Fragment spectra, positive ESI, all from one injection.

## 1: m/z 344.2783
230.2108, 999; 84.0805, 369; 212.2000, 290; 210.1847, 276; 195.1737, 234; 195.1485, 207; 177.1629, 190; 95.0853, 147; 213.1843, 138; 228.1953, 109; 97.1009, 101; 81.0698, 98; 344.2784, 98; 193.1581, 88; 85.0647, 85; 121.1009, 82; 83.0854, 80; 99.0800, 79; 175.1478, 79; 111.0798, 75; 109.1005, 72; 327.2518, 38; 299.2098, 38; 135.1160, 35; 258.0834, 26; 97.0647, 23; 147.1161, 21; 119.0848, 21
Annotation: The ion is C19H38NO4+. (p = 0.96). RT = 9.2 min.
Peaks:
  81.0698: C6H9+
  83.0854: C6H11+
  84.0805: C5H10N+
  85.0647: C5H9O+
  95.0853: C7H11+
  97.1009: C7H13+
  99.0800: C6H11O+
  109.1005: C8H13+
  111.0798: C7H11O+
  121.1009: C9H13+
  175.1478: C13H19+
  177.1629: C13H21+
  195.1737: C13H23O+
  210.1847: C13H24NO+
  212.2000: C13H26NO+
  213.1843: C13H25O2+
  228.1953: C13H26NO2+
  230.2108: C13H28NO2+
  344.2784: C19H38NO4+ (precursor)

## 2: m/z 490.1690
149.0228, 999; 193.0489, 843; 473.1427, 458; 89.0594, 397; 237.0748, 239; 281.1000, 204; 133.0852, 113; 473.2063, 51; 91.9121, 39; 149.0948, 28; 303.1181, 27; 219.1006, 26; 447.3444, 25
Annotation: Likely formula C24H24O10 ([M+NH4]+, ion C24H28NO10+). (p = 0.97). RT = 9.2 min.
Peaks:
  89.0594: C4H9O2+
  133.0852: C6H13O3+
  149.0228: C8H5O3+
  193.0489: C10H9O4+
  237.0748: C12H13O5+
  281.1000: C14H17O6+
  473.1427: C24H25O10+
Structure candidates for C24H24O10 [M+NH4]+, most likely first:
  30% O=C1OCCOCCOC(=O)c2ccccc2C(=O)OCCOCCOC(=O)c2ccccc21
  24% O=C1OCCOCCOC(=O)c2ccc(cc2)C(=O)OCCOCCOC(=O)c2ccc1cc2
  46% other

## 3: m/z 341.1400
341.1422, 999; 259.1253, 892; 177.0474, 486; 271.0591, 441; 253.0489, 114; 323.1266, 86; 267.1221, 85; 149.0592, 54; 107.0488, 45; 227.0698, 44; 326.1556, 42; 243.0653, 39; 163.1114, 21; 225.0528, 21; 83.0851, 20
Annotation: Unassigned. RT = 9.3 min

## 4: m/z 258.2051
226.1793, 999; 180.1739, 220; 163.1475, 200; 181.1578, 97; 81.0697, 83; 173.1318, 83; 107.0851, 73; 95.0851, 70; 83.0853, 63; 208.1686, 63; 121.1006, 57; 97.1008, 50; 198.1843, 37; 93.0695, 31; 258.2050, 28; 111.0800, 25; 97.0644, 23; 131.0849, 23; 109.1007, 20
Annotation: The ion is C14H28NO3+. (p = 1.00). RT = 9.1 min.
Peaks:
  81.0697: C6H9+
  83.0853: C6H11+
  95.0851: C7H11+
  97.1008: C7H13+
  107.0851: C8H11+
  121.1006: C9H13+
  163.1475: C12H19+
  173.1318: C13H17+
  180.1739: C12H22N+
  181.1578: C12H21O+
  208.1686: C13H22NO+
  226.1793: C13H24NO2+
  258.2050: C14H28NO3+ (precursor)

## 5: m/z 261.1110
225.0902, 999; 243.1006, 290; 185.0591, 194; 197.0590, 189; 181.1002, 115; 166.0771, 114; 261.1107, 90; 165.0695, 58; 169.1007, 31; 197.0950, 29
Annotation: The ion is C15H17O4+. (p = 0.99). RT = 9.1 min.
Peaks:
  165.0695: C13H9+
  166.0771: C13H10+•
  181.1002: C14H13+
  185.0591: C12H9O2+
  197.0590: C13H9O2+
  225.0902: C15H13O2+
  243.1006: C15H15O3+
  261.1107: C15H17O4+ (precursor)

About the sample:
Source given for the study: environmental samples
MS platform: Q Exactive
Study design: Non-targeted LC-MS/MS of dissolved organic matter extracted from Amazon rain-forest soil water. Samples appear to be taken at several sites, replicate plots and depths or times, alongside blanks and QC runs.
Preparation in this study: Soil water solid phase extraction (PPL), eluted with methanol; reverse phase C18 LC-MS/MS, Q Exactive, positive electrospray.
Method: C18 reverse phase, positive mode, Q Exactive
Setting: Amazon rain-forest soil
Extract: solid phase extraction (PPL), methanol
Material: soil dissolved organic matter
Data set: Soil DOM
Keywords: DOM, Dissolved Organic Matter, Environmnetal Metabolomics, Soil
